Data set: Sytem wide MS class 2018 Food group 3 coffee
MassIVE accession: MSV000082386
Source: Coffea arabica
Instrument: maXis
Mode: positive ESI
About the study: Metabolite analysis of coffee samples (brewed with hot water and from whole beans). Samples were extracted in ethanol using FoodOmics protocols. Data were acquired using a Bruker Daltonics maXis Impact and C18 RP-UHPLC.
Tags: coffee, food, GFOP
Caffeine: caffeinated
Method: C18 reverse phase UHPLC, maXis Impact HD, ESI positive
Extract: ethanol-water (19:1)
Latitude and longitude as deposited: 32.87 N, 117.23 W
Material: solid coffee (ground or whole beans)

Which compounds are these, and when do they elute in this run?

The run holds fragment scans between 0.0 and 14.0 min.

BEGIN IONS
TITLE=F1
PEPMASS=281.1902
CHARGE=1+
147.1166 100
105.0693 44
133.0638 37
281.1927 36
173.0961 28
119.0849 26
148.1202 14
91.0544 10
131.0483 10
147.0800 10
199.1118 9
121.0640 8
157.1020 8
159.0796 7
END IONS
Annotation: Ion formula C20H25O+; adduct and structure open. Confidence 0.99. It comes off at 7.3 min.
Annotated peaks: 91.0544 C7H7+; 105.0693 C8H9+; 119.0849 C9H11+; 121.0640 C8H9O+; 131.0483 C9H7O+; 133.0638 C9H9O+; 147.0800 C10H11O+; 147.1166 C11H15+; 157.1020 C12H13+; 159.0796 C11H11O+; 173.0961 C12H13O+; 199.1118 C14H15O+ loss of C6H10; 281.1927 C20H25O+ (precursor)
Chance of each structure: CC12CCc3occc3C1CCC13CC(C=O)C(CCC12)C3 as [M+H-H2O]+ (13%); Cafestol, CC12CCc3occc3C1CCC13CC(CCC12)C(O)(CO)C3 as [M+H-2H2O]+ (8%); CC12C=Cc3occc3C1CCC1(C)C3C(CO)C3CCC21 as [M+H-H2O]+ (4%); something else (75%)

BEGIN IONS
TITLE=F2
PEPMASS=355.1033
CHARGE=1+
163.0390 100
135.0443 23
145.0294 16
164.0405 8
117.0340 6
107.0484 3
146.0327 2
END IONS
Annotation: Level 2: Chlorogenic Acid | C16H18O9 | [M+H]+ | O=C(C=Cc1ccc(O)c(O)c1)OC1CC(O)(C(=O)O)CC(O)C1O Ambiguous: Cryptochlorogenic acid (O=C(C=Cc1ccc(O)c(O)c1)OC1C(O)CC(O)(C(=O)O)CC1O) fits too. Belongs to Organic oxygen compounds > Organooxygen compounds. It comes off at 0.9 min.
Annotated peaks: 107.0484 C7H7O+; 117.0340 C8H5O+; 135.0443 C8H7O2+; 163.0390 C9H7O3+

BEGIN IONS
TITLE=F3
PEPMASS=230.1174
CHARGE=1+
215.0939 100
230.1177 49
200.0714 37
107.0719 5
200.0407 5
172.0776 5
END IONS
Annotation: Likely formula C14H15NO2 ([M+H]+, ion C14H16NO2+). Confidence 0.97. It comes off at 0.6 min.
Annotated peaks: 200.0714 C12H10NO2+ loss of C2H6; 215.0939 C13H13NO2+•; 230.1177 C14H16NO2+ (precursor)

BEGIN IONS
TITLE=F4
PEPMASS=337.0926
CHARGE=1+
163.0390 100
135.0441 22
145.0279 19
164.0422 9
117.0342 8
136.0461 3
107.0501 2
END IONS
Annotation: Likely formula C16H16O8 ([M+H]+, ion C16H17O8+). Class: Cinnamic acids and derivatives. Confidence 0.81. It comes off at 3.4 min.
Annotated peaks: 117.0342 C8H5O+; 135.0441 C8H7O2+; 145.0279 C9H5O2+; 163.0390 C9H7O3+
Chance of each structure for C16H16O8 [M+H]+: Dactylifric acid, O=C(C=Cc1ccc(O)c(O)c1)OC1C=C(C(=O)O)CC(O)C1O (14%); 3-Caffeoylquinic acid lactone, O=C(C=Cc1ccc(O)c(O)c1)OC1CC2(O)CC(OC2=O)C1O (9%); 4-o-caffeoylshikimic acid, O=C(C=Cc1ccc(O)c(O)c1)OC1C(O)C=C(C(=O)O)CC1O (7%); O=C(C=Cc1ccc(O)c(O)c1)OC12CC(O)C(O)C(C1)OC2=O (5%); something else (65%)

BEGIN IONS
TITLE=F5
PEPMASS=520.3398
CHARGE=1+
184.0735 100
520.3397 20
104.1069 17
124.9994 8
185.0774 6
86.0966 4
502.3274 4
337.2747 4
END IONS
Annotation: [M+H]+ of LPC 18:2, C26H50NO7P (rule-based lipid annotation). It comes off at 6.8 min.
Annotated peaks: 86.0966 C5H12N+; 104.1069 C5H14NO+; 124.9994 C2H6O4P+; 184.0735 C5H15NO4P+; 520.3397 C26H51NO7P+ (precursor)

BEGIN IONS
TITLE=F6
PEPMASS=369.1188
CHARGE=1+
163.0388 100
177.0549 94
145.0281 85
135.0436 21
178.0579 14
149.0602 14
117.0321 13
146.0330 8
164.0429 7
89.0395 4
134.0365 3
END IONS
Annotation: 3-O-Feruloylquinic acid, COc1cc(C=CC(=O)OC2CC(O)(C(=O)O)CC(O)C2O)ccc1O or a close isomer (C17H20O9, [M+H]+). Class: Organooxygen compounds. Confidence 0.97. It comes off at 3.4 min.
Annotated peaks: 89.0395 C7H5+; 135.0436 C8H7O2+; 145.0281 C9H5O2+; 149.0602 C9H9O2+; 163.0388 C9H7O3+; 177.0549 C10H9O3+
Chance of each structure for C17H20O9 [M+H]+: 3-O-Feruloylquinic acid, COc1cc(C=CC(=O)OC2CC(O)(C(=O)O)CC(O)C2O)ccc1O (36%); COc1ccc(C=CC(=O)OC2CC(O)(C(=O)O)CC(O)C2O)cc1O (8%); 4-Feruloylquinic acid, COc1cc(C=CC(=O)OC2C(O)CC(O)(C(=O)O)CC2O)ccc1O (4%); something else (52%)

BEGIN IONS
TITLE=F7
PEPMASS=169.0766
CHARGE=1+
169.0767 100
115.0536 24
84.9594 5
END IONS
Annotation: Likely formula C11H8N2 ([M+H]+, ion C11H9N2+). Confidence 0.97. It comes off at 3.0 min.
Annotated peaks: 115.0536 C9H7+ loss of C2H2N2; 169.0767 C11H9N2+ (precursor)
Chance of each structure for C11H8N2 [M+H]+: Norharman, c1ccc2c(c1)[nH]c1cnccc12 (11%); something else (89%)

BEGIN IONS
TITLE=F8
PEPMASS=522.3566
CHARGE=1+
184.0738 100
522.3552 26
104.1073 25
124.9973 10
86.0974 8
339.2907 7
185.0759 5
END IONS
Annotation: Fragments are those of a lysophosphatidylcholine. Mass fits LPC 18:1, C26H52NO7P, as [M+H]+. It comes off at 7.2 min.
Annotated peaks: 104.1073 C5H14NO+; 184.0738 C5H15NO4P+; 339.2907 C21H39O3+; 522.3552 C26H53NO7P+ (precursor)

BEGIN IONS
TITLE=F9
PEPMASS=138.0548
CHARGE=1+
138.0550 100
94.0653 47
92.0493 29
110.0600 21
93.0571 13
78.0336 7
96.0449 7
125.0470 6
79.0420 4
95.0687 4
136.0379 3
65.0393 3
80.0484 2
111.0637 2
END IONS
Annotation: Ion formula C7H8NO2+; adduct and structure open. Class: Pyridines and derivatives. Confidence 1.00. It comes off at 0.2 min.
Annotated peaks: 65.0393 C5H5+ loss of C2H3NO2; 78.0336 C5H4N+ loss of C2H4O2; 92.0493 C6H6N+ loss of CH2O2; 93.0571 C6H7N+•; 94.0653 C6H8N+ loss of CO2; 96.0449 C5H6NO+ loss of C2H2O; 110.0600 C6H8NO+ loss of CO; 125.0470 C6H7NO2+•; 138.0550 C7H8NO2+ (precursor)

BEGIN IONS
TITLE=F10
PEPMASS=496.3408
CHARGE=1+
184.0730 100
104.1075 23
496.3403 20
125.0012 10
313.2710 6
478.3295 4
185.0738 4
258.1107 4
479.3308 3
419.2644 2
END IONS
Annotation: Lipid: LPC 16:0 (C24H50NO7P, [M+H]+). It comes off at 7.0 min.
Annotated peaks: 104.1075 C5H14NO+; 184.0730 C5H15NO4P+; 478.3295 C24H49NO6P+ loss of H2O; 496.3403 C24H51NO7P+ (precursor)
